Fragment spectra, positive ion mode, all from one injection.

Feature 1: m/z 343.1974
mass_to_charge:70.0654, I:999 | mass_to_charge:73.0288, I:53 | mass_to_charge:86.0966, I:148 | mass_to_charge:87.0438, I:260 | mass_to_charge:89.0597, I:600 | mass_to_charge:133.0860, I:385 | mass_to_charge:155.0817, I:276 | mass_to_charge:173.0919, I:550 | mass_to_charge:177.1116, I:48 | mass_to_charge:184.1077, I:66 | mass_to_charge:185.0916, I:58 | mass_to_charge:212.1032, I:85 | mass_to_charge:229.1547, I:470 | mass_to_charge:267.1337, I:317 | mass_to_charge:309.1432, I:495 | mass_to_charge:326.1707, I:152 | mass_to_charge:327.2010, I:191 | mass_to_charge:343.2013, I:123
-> C15H27N4O5+; most likely C15H26N4O5 as [M+H]+. No structure assigned. RT 1.3 min.
Peak assignments: 70.0654 C4H8N+; 73.0288 C3H5O2+; 86.0966 C5H12N+; 87.0438 C4H7O2+; 89.0597 C4H9O2+; 133.0860 C6H13O3+; 155.0817 C7H11N2O2+ loss of C8H16N2O3; 173.0919 C7H13N2O3+ loss of C8H14N2O2; 177.1116 C8H17O4+ loss of C7H10N4O; 184.1077 C8H14N3O2+ loss of C7H13NO3; 185.0916 C8H13N2O3+ loss of C7H14N2O2; 212.1032 C9H14N3O3+ loss of C6H13NO2; 229.1547 C11H21N2O3+ loss of C4H6N2O2; 267.1337 C13H19N2O4+ loss of C2H8N2O; 326.1707 C15H24N3O5+ loss of NH3; 343.2013 C15H27N4O5+ (precursor)

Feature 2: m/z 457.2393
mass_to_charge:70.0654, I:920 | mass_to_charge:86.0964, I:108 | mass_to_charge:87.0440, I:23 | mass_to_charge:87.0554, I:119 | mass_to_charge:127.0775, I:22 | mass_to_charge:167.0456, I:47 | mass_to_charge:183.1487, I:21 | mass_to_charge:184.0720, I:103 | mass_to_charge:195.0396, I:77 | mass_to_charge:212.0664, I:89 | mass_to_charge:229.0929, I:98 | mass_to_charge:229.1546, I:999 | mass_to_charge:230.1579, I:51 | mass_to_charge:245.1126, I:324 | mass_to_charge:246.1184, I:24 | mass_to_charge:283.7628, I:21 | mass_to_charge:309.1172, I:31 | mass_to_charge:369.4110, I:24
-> C19H33N6O7+; most likely C19H32N6O7 as [M+H]+. No structure assigned. RT 1.5 min.
Peak assignments: 70.0654 C4H8N+; 86.0964 C5H12N+; 87.0554 C3H7N2O+; 167.0456 C7H7N2O3+; 184.0720 C7H10N3O3+; 195.0396 C8H7N2O4+; 212.0664 C8H10N3O4+; 229.0929 C8H13N4O4+; 229.1546 C11H21N2O3+; 245.1126 C10H17N2O5+

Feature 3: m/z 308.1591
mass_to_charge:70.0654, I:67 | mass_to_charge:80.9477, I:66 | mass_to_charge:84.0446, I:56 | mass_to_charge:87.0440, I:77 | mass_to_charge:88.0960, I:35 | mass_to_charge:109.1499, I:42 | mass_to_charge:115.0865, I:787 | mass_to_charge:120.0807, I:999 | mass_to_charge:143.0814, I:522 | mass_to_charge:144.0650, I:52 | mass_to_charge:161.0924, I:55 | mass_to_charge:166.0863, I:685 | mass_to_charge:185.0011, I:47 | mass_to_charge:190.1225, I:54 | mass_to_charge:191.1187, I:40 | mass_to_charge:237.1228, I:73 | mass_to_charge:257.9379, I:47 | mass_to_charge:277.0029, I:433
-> C15H22N3O4+; most likely C15H21N3O4 as [M+H]+. No structure assigned. RT 1.5 min.
Peak assignments: 70.0654 C4H8N+; 84.0446 C4H6NO+; 87.0440 C4H7O2+; 115.0865 C5H11N2O+ loss of C10H11NO3; 120.0807 C8H10N+ loss of C7H12N2O4; 143.0814 C6H11N2O2+ loss of C9H11NO2; 144.0650 C6H10NO3+ loss of C9H12N2O; 161.0924 C6H13N2O3+ loss of C9H9NO; 166.0863 C9H12NO2+ loss of C6H10N2O2; 190.1225 C12H16NO+ loss of C3H6N2O3; 237.1228 C12H17N2O3+ loss of C3H5NO

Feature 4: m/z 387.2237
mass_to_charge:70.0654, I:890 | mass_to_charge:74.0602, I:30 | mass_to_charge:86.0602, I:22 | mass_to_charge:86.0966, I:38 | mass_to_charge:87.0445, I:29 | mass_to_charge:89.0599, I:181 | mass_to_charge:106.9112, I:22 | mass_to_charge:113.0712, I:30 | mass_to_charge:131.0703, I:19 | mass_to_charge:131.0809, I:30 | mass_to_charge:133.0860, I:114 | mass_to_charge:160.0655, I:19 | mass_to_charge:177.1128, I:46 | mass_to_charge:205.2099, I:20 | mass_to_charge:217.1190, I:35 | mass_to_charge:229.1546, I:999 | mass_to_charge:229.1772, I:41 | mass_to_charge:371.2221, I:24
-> C17H31N4O6+; most likely C17H30N4O6 as [M+H]+. No structure assigned. RT 1.5 min.
Peak assignments: 70.0654 C4H8N+; 89.0599 C4H9O2+; 133.0860 C6H13O3+; 229.1546 C11H21N2O3+ loss of C6H10N2O3
Candidates for C17H30N4O6 [M+H]+, with the chance of each: CCC(C)C(NC(=O)C1CCCN1C(=O)CNC(=O)C(N)C(C)O)C(=O)O (in silico), p=8%; CC(C)CC(NC(=O)C1CCCN1C(=O)CNC(=O)C(N)C(C)O)C(=O)O (in silico), p=5%; none of these, p=87%

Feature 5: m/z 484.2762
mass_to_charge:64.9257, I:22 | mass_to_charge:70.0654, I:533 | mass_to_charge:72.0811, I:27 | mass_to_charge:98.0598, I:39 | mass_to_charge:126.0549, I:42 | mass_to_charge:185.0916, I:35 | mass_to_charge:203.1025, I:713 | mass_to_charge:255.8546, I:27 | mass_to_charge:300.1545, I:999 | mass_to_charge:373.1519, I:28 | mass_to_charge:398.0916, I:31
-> C22H38N5O7+; most likely C22H37N5O7 as [M+H]+. No structure assigned. Likely class: Polypeptides. RT 1.5 min.
Peak assignments: 70.0654 C4H8N+; 126.0549 C6H8NO2+; 203.1025 C8H15N2O4+; 300.1545 C13H22N3O5+ loss of C9H16N2O2

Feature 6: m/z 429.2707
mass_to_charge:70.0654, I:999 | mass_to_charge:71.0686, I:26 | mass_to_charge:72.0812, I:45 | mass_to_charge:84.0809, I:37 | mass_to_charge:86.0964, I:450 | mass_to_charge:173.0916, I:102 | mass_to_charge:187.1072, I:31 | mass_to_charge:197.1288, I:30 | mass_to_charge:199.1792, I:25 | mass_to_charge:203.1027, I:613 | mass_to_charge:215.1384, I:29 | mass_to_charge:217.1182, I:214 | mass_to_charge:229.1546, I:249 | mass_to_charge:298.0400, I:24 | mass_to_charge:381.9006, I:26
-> C20H37N4O6+; most likely C20H36N4O6 as [M+H]+. No structure assigned. Likely class: Polypeptides. RT 1.5 min.
Peak assignments: 70.0654 C4H8N+; 72.0812 C4H10N+; 86.0964 C5H12N+; 173.0916 C7H13N2O3+; 203.1027 C8H15N2O4+; 217.1182 C9H17N2O4+; 229.1546 C11H21N2O3+

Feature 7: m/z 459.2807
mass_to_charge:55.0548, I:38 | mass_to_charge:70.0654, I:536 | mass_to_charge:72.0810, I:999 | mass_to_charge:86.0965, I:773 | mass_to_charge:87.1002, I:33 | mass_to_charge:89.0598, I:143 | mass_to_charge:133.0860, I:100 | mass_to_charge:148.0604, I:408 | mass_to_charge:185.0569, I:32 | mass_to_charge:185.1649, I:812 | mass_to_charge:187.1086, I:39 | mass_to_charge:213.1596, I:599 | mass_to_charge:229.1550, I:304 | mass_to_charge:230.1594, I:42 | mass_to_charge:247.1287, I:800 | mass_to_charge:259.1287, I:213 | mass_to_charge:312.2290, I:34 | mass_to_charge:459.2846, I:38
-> C21H39N4O7+; most likely C21H38N4O7 as [M+H]+. No structure assigned. RT 1.6 min.
Peak assignments: 70.0654 C4H8N+; 72.0810 C4H10N+; 86.0965 C5H12N+; 89.0598 C4H9O2+; 133.0860 C6H13O3+; 148.0604 C5H10NO4+; 185.1649 C10H21N2O+; 213.1596 C11H21N2O2+; 229.1550 C11H21N2O3+; 247.1287 C10H19N2O5+; 259.1287 C11H19N2O5+; 459.2846 C21H39N4O7+ (precursor)

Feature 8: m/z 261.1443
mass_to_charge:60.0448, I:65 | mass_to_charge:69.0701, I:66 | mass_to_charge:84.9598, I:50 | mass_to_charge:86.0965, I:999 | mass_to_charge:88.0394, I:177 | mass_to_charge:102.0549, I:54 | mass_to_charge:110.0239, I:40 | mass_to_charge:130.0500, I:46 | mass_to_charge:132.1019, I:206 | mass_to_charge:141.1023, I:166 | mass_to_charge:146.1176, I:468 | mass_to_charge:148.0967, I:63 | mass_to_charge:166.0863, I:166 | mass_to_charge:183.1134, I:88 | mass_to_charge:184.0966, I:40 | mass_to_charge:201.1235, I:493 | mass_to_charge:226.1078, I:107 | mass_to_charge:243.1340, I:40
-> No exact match. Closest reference: aspartylleucine, CC(C)CC(NC(=O)C(N)CC(=O)O)C(=O)O ([M+H]+ 247.1288), shifted by +14.0157 (+CH2). Ion C11H21N2O5+, neutral C11H20N2O5. The scaffold is a hypothesis. RT 1.6 min.
Peak assignments: 69.0701 C5H9+ loss of C6H12N2O5; 86.0965 C5H12N+ loss of C6H9NO5; 88.0394 C3H6NO2+ loss of C8H15NO3; 102.0549 C4H8NO2+ loss of C7H13NO3; 110.0239 C5H4NO2+ loss of C6H17NO3; 132.1019 C6H14NO2+ loss of C5H7NO3; 141.1023 C7H13N2O+ loss of C4H8O4; 146.1176 C7H16NO2+ loss of C4H5NO3; 166.0863 C9H12NO2+ loss of C2H9NO3; 183.1134 C9H15N2O2+ loss of C2H6O3; 184.0966 C9H14NO3+ loss of C2H7NO2; 201.1235 C9H17N2O3+ loss of C2H4O2; 226.1078 C11H16NO4+ loss of H2O + NH3; 243.1340 C11H19N2O4+ loss of H2O

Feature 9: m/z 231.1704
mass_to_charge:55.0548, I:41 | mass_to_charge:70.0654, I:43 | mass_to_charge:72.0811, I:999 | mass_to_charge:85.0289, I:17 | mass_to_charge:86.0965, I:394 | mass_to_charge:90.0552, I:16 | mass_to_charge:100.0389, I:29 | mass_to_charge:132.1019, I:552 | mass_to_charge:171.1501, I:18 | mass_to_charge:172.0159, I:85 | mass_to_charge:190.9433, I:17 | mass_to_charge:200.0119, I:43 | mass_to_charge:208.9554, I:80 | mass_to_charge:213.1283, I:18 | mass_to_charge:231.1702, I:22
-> C11H23N2O3+; most likely C11H22N2O3 as [M+H]+. No structure assigned. RT 1.6 min.
Peak assignments: 55.0548 C4H7+ loss of C7H16N2O3; 70.0654 C4H8N+ loss of C7H15NO3; 72.0811 C4H10N+ loss of C7H13NO3; 86.0965 C5H12N+ loss of C6H11NO3; 132.1019 C6H14NO2+ loss of C5H9NO; 231.1702 C11H23N2O3+ (precursor)
Candidates for C11H22N2O3 [M+H]+, with the chance of each: Valylleucine, CC(C)CC(NC(=O)C(N)C(C)C)C(=O)O, p=8%; ValylIsoleucine, CCC(C)C(NC(=O)C(N)C(C)C)C(=O)O, p=5%; none of these, p=87%

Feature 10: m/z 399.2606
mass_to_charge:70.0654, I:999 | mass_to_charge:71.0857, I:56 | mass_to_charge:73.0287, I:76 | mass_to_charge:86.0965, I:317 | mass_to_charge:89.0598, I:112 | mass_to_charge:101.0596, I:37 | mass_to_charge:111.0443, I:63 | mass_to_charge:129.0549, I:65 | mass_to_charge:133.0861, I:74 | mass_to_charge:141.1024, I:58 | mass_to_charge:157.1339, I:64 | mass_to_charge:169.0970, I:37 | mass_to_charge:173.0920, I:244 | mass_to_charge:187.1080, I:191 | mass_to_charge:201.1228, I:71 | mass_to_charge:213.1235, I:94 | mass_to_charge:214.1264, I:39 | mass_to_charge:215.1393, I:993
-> C19H35N4O5+; most likely C19H34N4O5 as [M+H]+. No structure assigned. Likely class: Polypeptides. RT 1.6 min.
Peak assignments: 70.0654 C4H8N+; 71.0857 C5H11+; 73.0287 C3H5O2+; 86.0965 C5H12N+; 111.0443 C6H7O2+; 129.0549 C6H9O3+; 141.1024 C7H13N2O+; 157.1339 C8H17N2O+; 173.0920 C7H13N2O3+; 187.1080 C8H15N2O3+; 201.1228 C9H17N2O3+ loss of C10H18N2O2; 213.1235 C10H17N2O3+ loss of C9H18N2O2; 215.1393 C10H19N2O3+ loss of C9H16N2O2
Candidates for C19H34N4O5 [M+H]+, with the chance of each: CCC(C)C(NC(=O)C(C)N)C(=O)N1CCCC1C(=O)NC(C(=O)O)C(C)C (in silico), p=13%; none of these, p=87%

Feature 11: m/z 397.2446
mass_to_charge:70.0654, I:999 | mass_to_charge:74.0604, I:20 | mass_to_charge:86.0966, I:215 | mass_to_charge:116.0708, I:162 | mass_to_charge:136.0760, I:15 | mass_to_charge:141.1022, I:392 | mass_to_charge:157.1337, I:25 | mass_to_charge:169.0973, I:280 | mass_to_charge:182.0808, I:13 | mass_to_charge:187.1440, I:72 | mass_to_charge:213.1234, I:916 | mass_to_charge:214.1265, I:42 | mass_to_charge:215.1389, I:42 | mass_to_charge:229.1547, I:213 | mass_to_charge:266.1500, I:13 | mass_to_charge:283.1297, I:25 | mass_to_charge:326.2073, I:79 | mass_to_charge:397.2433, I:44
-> C19H33N4O5+; most likely C19H32N4O5 as [M+H]+. No structure assigned. RT 1.6 min.
Peak assignments: 70.0654 C4H8N+; 86.0966 C5H12N+; 116.0708 C5H10NO2+; 141.1022 C7H13N2O+; 169.0973 C8H13N2O2+; 187.1440 C9H19N2O2+; 213.1234 C10H17N2O3+ loss of C9H16N2O2; 215.1389 C10H19N2O3+ loss of C9H14N2O2; 229.1547 C11H21N2O3+ loss of C8H12N2O2; 326.2073 C16H28N3O4+ loss of C3H5NO; 397.2433 C19H33N4O5+ (precursor)

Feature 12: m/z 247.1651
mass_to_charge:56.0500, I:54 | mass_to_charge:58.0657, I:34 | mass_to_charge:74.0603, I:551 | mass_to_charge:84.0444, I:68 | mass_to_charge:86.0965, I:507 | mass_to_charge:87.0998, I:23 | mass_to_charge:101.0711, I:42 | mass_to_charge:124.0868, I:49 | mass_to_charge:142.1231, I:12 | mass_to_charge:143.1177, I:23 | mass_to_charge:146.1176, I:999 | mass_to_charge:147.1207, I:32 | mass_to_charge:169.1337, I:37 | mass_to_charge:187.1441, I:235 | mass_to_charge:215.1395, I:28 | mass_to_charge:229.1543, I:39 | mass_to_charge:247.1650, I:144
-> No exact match. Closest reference: Thr-Ile, CCC(C)C(NC(=O)C(N)C(C)O)C(=O)O ([M+H]+ 233.1496), shifted by +14.0157 (+CH2). That gives C11H22N2O4 ([M+H]+). Most simply one more CH2 (methylated form or homolog), position undetermined. The link is tentative. RT 1.7 min.
Peak assignments: 56.0500 C3H6N+ loss of C8H17NO4; 58.0657 C3H8N+ loss of C8H15NO4; 74.0603 C3H8NO+ loss of C8H15NO3; 84.0444 C4H6NO+ loss of C7H17NO3; 86.0965 C5H12N+ loss of C6H11NO4; 101.0711 C4H9N2O+ loss of C7H14O3; 142.1231 C8H16NO+ loss of C3H7NO3; 143.1177 C7H15N2O+ loss of C4H8O3; 146.1176 C7H16NO2+ loss of C4H7NO2; 169.1337 C9H17N2O+ loss of C2H6O3; 187.1441 C9H19N2O2+ loss of C2H4O2; 215.1395 C10H19N2O3+ loss of CH4O; 229.1543 C11H21N2O3+ loss of H2O; 247.1650 C11H23N2O4+ (precursor)

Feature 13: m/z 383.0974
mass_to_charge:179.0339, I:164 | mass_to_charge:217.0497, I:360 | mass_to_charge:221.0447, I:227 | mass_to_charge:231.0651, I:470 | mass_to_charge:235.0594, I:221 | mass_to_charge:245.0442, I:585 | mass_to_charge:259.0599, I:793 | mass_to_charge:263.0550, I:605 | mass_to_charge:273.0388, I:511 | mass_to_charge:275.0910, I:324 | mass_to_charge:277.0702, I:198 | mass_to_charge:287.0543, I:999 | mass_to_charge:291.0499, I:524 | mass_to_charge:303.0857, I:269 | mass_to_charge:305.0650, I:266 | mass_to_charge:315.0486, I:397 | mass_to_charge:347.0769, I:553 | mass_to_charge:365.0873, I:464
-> C17H19O10+; most likely C17H18O10 as [M+H]+. No structure assigned. RT 1.7 min.
Peak assignments: 179.0339 C9H7O4+; 217.0497 C12H9O4+ loss of C5H10O6; 221.0447 C11H9O5+ loss of C6H10O5; 231.0651 C13H11O4+ loss of C4H8O6; 235.0594 C12H11O5+ loss of C5H8O5; 245.0442 C13H9O5+ loss of C4H10O5; 259.0599 C14H11O5+ loss of C3H8O5; 263.0550 C13H11O6+ loss of C4H8O4; 273.0388 C14H9O6+ loss of C3H10O4; 275.0910 C15H15O5+ loss of C2H4O5; 277.0702 C14H13O6+ loss of C3H6O4; 287.0543 C15H11O6+ loss of C2H8O4; 291.0499 C14H11O7+ loss of C3H8O3; 303.0857 C16H15O6+ loss of CH4O4; 305.0650 C15H13O7+ loss of C2H6O3; 315.0486 C16H11O7+ loss of CH8O3; 347.0769 C17H15O8+ loss of 2 H2O; 365.0873 C17H17O9+ loss of H2O

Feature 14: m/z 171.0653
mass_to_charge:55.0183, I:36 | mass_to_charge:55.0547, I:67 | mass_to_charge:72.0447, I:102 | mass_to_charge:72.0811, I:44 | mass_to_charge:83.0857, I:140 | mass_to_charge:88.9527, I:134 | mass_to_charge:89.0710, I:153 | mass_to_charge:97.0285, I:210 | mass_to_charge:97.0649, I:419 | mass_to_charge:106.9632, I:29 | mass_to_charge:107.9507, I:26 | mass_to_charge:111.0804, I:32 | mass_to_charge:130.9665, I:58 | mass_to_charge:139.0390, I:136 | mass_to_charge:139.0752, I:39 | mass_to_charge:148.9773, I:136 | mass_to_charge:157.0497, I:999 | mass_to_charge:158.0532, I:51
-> C8H11O4+; most likely C8H10O4 as [M+H]+. No structure assigned. RT 1.7 min.
Peak assignments: 55.0547 C4H7+ loss of C4H4O4; 83.0857 C6H11+ loss of C2O4; 97.0285 C5H5O2+ loss of C3H6O2; 97.0649 C6H9O+ loss of C2H2O3; 139.0390 C7H7O3+ loss of CH4O; 157.0497 C7H9O4+ loss of CH2
Candidates for C8H10O4 [M+H]+, with the chance of each: methyl 2,5-dimethyl-4-oxofuran-3-carboxylate, COC(=O)C1=C(C)OC(C)C1=O, p=18%; methyl 2-hydroxy-6-oxocyclohexene-1-carboxylate, COC(=O)C1=C(O)CCCC1=O, p=11%; methyl 3-ethyl-5-oxo-2H-furan-4-carboxylate, CCC1=C(C(=O)OC)C(=O)OC1, p=3%; none of these, p=68%

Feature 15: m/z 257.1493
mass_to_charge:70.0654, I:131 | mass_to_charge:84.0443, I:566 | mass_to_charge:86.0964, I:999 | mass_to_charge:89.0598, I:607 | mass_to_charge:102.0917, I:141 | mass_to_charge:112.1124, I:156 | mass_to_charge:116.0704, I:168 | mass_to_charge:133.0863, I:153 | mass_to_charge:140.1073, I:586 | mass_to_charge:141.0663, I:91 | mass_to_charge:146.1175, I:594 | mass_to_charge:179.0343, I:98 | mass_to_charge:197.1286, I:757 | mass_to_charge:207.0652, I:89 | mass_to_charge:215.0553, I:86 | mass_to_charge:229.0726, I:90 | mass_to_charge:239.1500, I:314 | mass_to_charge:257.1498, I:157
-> The ion is C12H21N2O4+. Likely class: Carboxylic acids and derivatives. RT 1.7 min.
Peak assignments: 70.0654 C4H8N+ loss of C8H13NO4; 84.0443 C4H6NO+ loss of C8H15NO3; 86.0964 C5H12N+ loss of C7H9NO4; 89.0598 C4H9O2+ loss of C8H12N2O2; 102.0917 C5H12NO+ loss of C7H9NO3; 112.1124 C7H14N+ loss of C5H7NO4; 116.0704 C5H10NO2+ loss of C7H11NO2; 133.0863 C6H13O3+ loss of C6H8N2O; 140.1073 C8H14NO+ loss of C4H7NO3; 141.0663 C6H9N2O2+ loss of C6H12O2; 146.1175 C7H16NO2+ loss of C5H5NO2; 197.1286 C10H17N2O2+ loss of C2H4O2; 257.1498 C12H21N2O4+ (precursor)
Candidates for C12H20N2O4 [M+H]+, with the chance of each: Pyroglutamylleucine methyl ester, COC(=O)C(CC(C)C)NC(=O)C1CCC(=O)N1, p=18%; none of these, p=82%

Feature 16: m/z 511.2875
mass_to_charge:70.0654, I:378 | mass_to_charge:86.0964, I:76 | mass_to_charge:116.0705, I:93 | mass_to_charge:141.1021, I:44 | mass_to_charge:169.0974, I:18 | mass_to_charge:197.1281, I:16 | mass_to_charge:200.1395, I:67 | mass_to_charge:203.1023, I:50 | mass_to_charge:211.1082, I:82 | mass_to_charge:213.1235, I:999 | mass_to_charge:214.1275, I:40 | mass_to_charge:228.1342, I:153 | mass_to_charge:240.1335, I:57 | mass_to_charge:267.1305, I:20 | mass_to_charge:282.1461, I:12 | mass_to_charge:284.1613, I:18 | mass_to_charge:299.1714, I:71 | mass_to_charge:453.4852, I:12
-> C23H39N6O7+; most likely C23H38N6O7 as [M+H]+. No structure assigned. Likely class: Polypeptides. RT 1.8 min.
Peak assignments: 70.0654 C4H8N+; 86.0964 C5H12N+; 116.0705 C5H10NO2+; 141.1021 C7H13N2O+; 200.1395 C9H18N3O2+; 203.1023 C8H15N2O4+; 211.1082 C10H15N2O3+; 213.1235 C10H17N2O3+; 228.1342 C10H18N3O3+; 240.1335 C11H18N3O3+; 299.1714 C13H23N4O4+

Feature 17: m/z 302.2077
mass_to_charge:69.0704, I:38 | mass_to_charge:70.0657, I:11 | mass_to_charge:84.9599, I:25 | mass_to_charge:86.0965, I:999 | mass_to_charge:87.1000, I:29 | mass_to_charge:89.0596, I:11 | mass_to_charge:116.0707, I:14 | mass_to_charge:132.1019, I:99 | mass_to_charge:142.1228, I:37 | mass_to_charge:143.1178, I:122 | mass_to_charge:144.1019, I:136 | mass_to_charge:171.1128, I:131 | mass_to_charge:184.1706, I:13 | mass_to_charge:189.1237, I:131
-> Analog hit: Leucylvaline | CC(C)CC(N)C(=O)NC(C(=O)O)C(C)C | [M+H]+ | delta +71.0371 | +C3H5NO. So [M+H]+ of C14H27N3O4. The formula is firmer than the structure. RT 1.9 min.
Peak assignments: 69.0704 C5H9+; 70.0657 C4H8N+; 86.0965 C5H12N+; 116.0707 C5H10NO2+ loss of C9H18N2O2; 132.1019 C6H14NO2+ loss of C8H14N2O2; 143.1178 C7H15N2O+ loss of C7H13NO3; 189.1237 C8H17N2O3+ loss of C6H11NO

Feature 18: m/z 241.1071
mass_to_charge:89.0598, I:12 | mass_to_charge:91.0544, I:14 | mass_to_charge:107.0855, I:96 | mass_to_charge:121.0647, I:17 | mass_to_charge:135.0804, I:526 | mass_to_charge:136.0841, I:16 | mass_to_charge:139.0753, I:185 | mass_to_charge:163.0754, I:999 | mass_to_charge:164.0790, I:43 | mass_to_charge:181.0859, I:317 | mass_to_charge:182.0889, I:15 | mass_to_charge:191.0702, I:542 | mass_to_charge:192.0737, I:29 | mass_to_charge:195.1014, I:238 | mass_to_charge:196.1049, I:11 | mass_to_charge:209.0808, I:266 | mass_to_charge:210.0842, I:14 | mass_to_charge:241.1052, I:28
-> C12H17O5+; most likely C12H16O5 as [M+H]+. No structure assigned. RT 1.9 min.
Peak assignments: 107.0855 C8H11+ loss of C4H6O5; 135.0804 C9H11O+ loss of C3H6O4; 139.0753 C8H11O2+ loss of C4H6O3; 163.0754 C10H11O2+ loss of C2H6O3; 181.0859 C10H13O3+ loss of C2H4O2; 191.0702 C11H11O3+ loss of CH6O2; 195.1014 C11H15O3+ loss of CH2O2; 209.0808 C11H13O4+ loss of CH4O; 241.1052 C12H17O5+ (precursor)

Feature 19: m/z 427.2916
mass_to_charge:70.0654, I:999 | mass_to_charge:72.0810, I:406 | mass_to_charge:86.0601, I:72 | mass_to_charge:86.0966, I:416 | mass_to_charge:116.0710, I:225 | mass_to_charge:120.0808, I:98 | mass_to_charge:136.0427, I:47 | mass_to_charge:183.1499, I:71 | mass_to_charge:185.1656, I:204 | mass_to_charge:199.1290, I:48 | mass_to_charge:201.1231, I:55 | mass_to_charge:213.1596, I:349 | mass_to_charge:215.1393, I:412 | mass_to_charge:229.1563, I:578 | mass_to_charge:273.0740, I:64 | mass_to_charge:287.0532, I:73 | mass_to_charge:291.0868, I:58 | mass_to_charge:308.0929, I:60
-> C21H39N4O5+; most likely C21H38N4O5 as [M+H]+. No structure assigned. RT 2.0 min.
Peak assignments: 70.0654 C4H8N+; 72.0810 C4H10N+; 86.0601 C4H8NO+; 86.0966 C5H12N+; 116.0710 C5H10NO2+; 120.0808 C8H10N+; 183.1499 C10H19N2O+; 185.1656 C10H21N2O+; 201.1231 C9H17N2O3+; 213.1596 C11H21N2O2+; 215.1393 C10H19N2O3+; 229.1563 C14H19N3+•

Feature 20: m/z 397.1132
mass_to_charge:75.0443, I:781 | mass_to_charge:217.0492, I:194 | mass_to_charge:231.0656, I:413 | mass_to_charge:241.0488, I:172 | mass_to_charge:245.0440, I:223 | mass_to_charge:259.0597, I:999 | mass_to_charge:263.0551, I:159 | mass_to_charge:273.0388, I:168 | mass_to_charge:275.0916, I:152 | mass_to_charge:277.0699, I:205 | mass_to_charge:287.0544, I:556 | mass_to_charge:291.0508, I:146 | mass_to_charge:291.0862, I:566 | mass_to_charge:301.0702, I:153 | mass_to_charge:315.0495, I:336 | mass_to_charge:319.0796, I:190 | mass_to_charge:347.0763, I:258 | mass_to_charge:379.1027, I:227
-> C18H21O10+; most likely C18H20O10 as [M+H]+. No structure assigned. RT 2.0 min.
Peak assignments: 75.0443 C3H7O2+; 217.0492 C12H9O4+ loss of C6H12O6; 231.0656 C13H11O4+ loss of C5H10O6; 245.0440 C13H9O5+ loss of C5H12O5; 259.0597 C14H11O5+ loss of C4H10O5; 263.0551 C13H11O6+ loss of C5H10O4; 275.0916 C15H15O5+ loss of C3H6O5; 277.0699 C14H13O6+ loss of C4H8O4; 287.0544 C15H11O6+ loss of C3H10O4; 291.0508 C14H11O7+ loss of C4H10O3; 291.0862 C15H15O6+ loss of C3H6O4; 301.0702 C16H13O6+ loss of C2H8O4; 315.0495 C16H11O7+ loss of C2H10O3; 319.0796 C16H15O7+ loss of C2H6O3; 347.0763 C17H15O8+ loss of CH6O2; 379.1027 C18H19O9+ loss of H2O

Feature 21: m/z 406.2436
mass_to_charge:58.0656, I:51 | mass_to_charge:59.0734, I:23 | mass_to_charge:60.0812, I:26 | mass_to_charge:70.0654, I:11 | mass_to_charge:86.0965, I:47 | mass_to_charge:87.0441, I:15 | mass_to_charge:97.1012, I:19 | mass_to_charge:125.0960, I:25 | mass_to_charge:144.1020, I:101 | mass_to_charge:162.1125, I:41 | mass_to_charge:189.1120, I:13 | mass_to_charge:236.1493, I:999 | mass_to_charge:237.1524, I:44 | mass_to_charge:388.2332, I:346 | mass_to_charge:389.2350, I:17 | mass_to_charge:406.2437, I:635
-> C19H36NO8+; most likely C19H35NO8 as [M+H]+. No structure assigned. Likely class: Fatty Acyls. RT 2.0 min.
Peak assignments: 58.0656 C3H8N+; 86.0965 C5H12N+; 144.1020 C7H14NO2+; 162.1125 C7H16NO3+; 236.1493 C10H22NO5+ loss of C9H14O3; 388.2332 C19H34NO7+ loss of H2O; 406.2437 C19H36NO8+ (precursor)

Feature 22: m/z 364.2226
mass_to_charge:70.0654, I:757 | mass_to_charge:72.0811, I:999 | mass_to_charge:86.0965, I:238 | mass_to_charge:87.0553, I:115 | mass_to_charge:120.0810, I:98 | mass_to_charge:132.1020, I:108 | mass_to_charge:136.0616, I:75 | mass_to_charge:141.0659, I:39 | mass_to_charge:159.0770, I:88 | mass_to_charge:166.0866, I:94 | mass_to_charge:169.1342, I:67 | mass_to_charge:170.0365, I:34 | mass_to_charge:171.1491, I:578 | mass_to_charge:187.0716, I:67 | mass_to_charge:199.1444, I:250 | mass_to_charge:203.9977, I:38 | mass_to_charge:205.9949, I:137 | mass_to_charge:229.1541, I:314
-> C19H30N3O4+; most likely C19H29N3O4 as [M+H]+. No structure assigned. Likely class: Polypeptides. RT 2.0 min.
Peak assignments: 70.0654 C4H8N+; 72.0811 C4H10N+; 86.0965 C5H12N+; 87.0553 C3H7N2O+; 120.0810 C8H10N+; 132.1020 C6H14NO2+; 159.0770 C6H11N2O3+; 166.0866 C9H12NO2+ loss of C10H18N2O2; 169.1342 C9H17N2O+ loss of C10H13NO3; 171.1491 C9H19N2O+ loss of C10H11NO3; 187.0716 C7H11N2O4+ loss of C12H19N; 199.1444 C10H19N2O2+ loss of C9H11NO2; 229.1541 C11H21N2O3+ loss of C8H9NO
Candidates for C19H29N3O4 [M+H]+, with the chance of each: Val-Val-Phe, CC(C)C(N)C(=O)NC(C(=O)NC(Cc1ccccc1)C(=O)O)C(C)C, p=18%; none of these, p=82%

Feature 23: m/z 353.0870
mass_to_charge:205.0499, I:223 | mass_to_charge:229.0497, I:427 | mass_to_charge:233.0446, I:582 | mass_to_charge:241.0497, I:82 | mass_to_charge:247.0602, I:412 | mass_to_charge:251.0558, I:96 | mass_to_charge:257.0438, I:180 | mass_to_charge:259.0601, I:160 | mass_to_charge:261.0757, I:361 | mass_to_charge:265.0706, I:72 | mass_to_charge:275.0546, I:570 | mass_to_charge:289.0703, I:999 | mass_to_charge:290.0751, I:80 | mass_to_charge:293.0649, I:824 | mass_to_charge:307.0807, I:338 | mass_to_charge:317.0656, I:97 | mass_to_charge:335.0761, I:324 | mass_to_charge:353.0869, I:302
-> C16H17O9+; most likely C16H16O9 as [M+H]+. No structure assigned. RT 2.1 min.
Peak assignments: 205.0499 C11H9O4+ loss of C5H8O5; 229.0497 C13H9O4+ loss of C3H8O5; 233.0446 C12H9O5+ loss of C4H8O4; 241.0497 C14H9O4+ loss of C2H8O5; 247.0602 C13H11O5+ loss of C3H6O4; 251.0558 C12H11O6+ loss of C4H6O3; 257.0438 C14H9O5+ loss of C2H8O4; 259.0601 C14H11O5+ loss of C2H6O4; 261.0757 C14H13O5+ loss of C2H4O4; 265.0706 C13H13O6+ loss of C3H4O3; 275.0546 C14H11O6+ loss of C2H6O3; 289.0703 C15H13O6+ loss of CH2O2 + H2O; 293.0649 C14H13O7+ loss of C2H4O2; 307.0807 C15H15O7+ loss of CH2O2; 317.0656 C16H13O7+ loss of 2 H2O; 335.0761 C16H15O8+ loss of H2O; 353.0869 C16H17O9+ (precursor)

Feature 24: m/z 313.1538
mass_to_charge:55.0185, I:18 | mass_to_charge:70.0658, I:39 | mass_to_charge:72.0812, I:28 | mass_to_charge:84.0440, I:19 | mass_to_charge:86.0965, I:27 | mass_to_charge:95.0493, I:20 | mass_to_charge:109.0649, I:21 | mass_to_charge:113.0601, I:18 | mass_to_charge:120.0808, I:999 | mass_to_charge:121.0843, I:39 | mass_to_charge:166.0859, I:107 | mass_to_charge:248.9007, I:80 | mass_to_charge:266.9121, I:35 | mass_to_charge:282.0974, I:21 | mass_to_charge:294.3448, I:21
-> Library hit: Phe-Phe; C18H20N2O3; [M+H]+; NC(Cc1ccccc1)C(=O)NC(Cc1ccccc1)C(=O)O. Class: Organic acids and derivatives / Carboxylic acids and derivatives. RT 2.1 min.
Peak assignments: 70.0658 C4H8N+; 86.0965 C5H12N+; 120.0808 C8H10N+ phenylalanine immonium; 166.0859 C9H12NO2+ loss of C9H9NO

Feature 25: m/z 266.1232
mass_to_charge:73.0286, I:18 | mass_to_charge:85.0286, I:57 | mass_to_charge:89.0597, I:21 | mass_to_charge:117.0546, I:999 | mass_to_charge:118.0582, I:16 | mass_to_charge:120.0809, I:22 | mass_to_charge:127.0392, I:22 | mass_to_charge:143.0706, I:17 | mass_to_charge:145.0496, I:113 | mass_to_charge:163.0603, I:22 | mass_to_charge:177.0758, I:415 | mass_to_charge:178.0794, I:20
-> Ion formula probably C10H20NO7+. RT 2.1 min.
Peak assignments: 85.0286 C4H5O2+ loss of C6H15NO5; 117.0546 C5H9O3+ loss of C5H11NO4; 145.0496 C6H9O4+ loss of C4H11NO3; 177.0758 C7H13O5+ loss of C3H7NO2

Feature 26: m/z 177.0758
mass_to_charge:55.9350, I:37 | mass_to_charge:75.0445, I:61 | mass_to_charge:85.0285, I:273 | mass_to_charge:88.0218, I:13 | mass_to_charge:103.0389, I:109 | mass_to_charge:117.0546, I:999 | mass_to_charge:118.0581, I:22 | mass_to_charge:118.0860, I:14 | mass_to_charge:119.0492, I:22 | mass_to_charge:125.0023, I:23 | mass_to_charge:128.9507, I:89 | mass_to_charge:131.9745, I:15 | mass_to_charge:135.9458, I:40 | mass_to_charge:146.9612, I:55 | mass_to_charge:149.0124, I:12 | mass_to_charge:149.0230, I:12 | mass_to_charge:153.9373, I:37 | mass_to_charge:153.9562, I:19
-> C7H13O5+; most likely C7H12O5 as [M+H]+. No structure assigned. RT 2.1 min.
Peak assignments: 75.0445 C3H7O2+ loss of C4H6O3; 85.0285 C4H5O2+ loss of C3H8O3; 103.0389 C4H7O3+ loss of C3H6O2; 117.0546 C5H9O3+ loss of C2H4O2
Candidates for C7H12O5 [M+H]+, with the chance of each: Glyceryl diacetate, CC(=O)OCC(CO)OC(C)=O, p=11%; none of these, p=89%

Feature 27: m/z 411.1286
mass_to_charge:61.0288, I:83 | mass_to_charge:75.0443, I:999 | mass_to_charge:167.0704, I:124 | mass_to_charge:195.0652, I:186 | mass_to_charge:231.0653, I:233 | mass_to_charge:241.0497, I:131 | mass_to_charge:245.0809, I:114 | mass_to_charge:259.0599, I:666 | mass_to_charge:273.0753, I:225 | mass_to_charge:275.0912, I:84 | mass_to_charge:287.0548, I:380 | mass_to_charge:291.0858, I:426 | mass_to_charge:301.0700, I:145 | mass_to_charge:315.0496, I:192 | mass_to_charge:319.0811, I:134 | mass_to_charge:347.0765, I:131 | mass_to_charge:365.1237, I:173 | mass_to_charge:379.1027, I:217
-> C19H23O10+; most likely C19H22O10 as [M+H]+. No structure assigned. RT 2.2 min.
Peak assignments: 61.0288 C2H5O2+; 75.0443 C3H7O2+; 167.0704 C9H11O3+; 195.0652 C10H11O4+; 231.0653 C13H11O4+ loss of C6H12O6; 245.0809 C14H13O4+ loss of C5H10O6; 259.0599 C14H11O5+ loss of C5H12O5; 273.0753 C15H13O5+ loss of C4H10O5; 275.0912 C15H15O5+ loss of C4H8O5; 291.0858 C15H15O6+ loss of C4H8O4; 301.0700 C16H13O6+ loss of C3H10O4; 315.0496 C16H11O7+ loss of C3H12O3; 319.0811 C16H15O7+ loss of C3H8O3; 347.0765 C17H15O8+ loss of C2H8O2; 365.1237 C18H21O8+ loss of CH2O2; 379.1027 C18H19O9+ loss of CH4O

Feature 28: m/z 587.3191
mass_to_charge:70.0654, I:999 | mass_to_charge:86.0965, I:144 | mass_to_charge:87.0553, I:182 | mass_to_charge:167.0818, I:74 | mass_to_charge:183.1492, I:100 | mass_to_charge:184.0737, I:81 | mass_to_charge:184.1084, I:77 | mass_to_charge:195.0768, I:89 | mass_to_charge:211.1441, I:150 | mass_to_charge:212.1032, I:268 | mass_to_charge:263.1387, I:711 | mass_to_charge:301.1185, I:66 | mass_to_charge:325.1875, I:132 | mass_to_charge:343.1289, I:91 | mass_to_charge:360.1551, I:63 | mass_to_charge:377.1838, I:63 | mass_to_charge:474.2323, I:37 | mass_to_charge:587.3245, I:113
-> C29H43N6O7+; most likely C29H42N6O7 as [M+H]+. No structure assigned. Likely class: Peptidomimetics. RT 2.3 min.
Peak assignments: 70.0654 C4H8N+; 86.0965 C5H12N+; 87.0553 C3H7N2O+; 167.0818 C8H11N2O2+; 183.1492 C10H19N2O+; 184.1084 C8H14N3O2+; 195.0768 C9H11N2O3+; 211.1441 C11H19N2O2+; 212.1032 C9H14N3O3+; 263.1387 C14H19N2O3+; 325.1875 C15H25N4O4+; 343.1289 C18H19N2O5+; 360.1551 C18H22N3O5+; 587.3245 C29H43N6O7+ (precursor)

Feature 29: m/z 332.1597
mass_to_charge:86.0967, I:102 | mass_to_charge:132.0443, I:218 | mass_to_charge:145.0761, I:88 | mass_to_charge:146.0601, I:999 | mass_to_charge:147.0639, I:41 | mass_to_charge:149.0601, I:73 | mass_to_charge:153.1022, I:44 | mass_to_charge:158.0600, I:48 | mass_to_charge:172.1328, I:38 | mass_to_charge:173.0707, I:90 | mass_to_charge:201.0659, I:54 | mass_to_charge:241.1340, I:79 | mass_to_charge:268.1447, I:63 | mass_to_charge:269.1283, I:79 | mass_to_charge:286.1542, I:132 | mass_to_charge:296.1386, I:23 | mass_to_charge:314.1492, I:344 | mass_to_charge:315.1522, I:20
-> C17H22N3O4+; most likely C17H21N3O4 as [M+H]+. No structure assigned. RT 2.3 min.
Peak assignments: 86.0967 C5H12N+; 132.0443 C8H6NO+; 145.0761 C9H9N2+ loss of C8H13NO4; 146.0601 C9H8NO+ loss of C8H14N2O3; 149.0601 C9H9O2+ loss of C8H13N3O2; 153.1022 C8H13N2O+ loss of C9H9NO3; 158.0600 C10H8NO+ loss of C7H14N2O3; 173.0707 C10H9N2O+ loss of C7H13NO3; 201.0659 C11H9N2O2+ loss of C6H13NO2; 241.1340 C15H17N2O+ loss of C2H5NO3; 268.1447 C16H18N3O+ loss of CH2O2 + H2O; 269.1283 C16H17N2O2+ loss of CH5NO2; 286.1542 C16H20N3O2+ loss of CH2O2; 314.1492 C17H20N3O3+ loss of H2O
Candidates for C17H21N3O4 [M+H]+, with the chance of each: CC(C)CC1NC(=O)C2CC3(O)c4ccccc4NC3ON2C1=O (in silico), p=6%; CC(C)CC1NC(=O)C2(O)CC3(O)c4ccccc4NC3N2C1=O (in silico), p=5%; none of these, p=89%

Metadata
Source given for the study: environmental samples
MS platform: Q Exactive
Study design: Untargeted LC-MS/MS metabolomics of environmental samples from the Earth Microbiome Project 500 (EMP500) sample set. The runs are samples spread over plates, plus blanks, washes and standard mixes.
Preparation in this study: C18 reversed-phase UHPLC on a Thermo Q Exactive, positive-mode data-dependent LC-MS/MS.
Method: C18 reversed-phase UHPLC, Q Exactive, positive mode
Data set: EMP 500 Metabolomics
Keywords: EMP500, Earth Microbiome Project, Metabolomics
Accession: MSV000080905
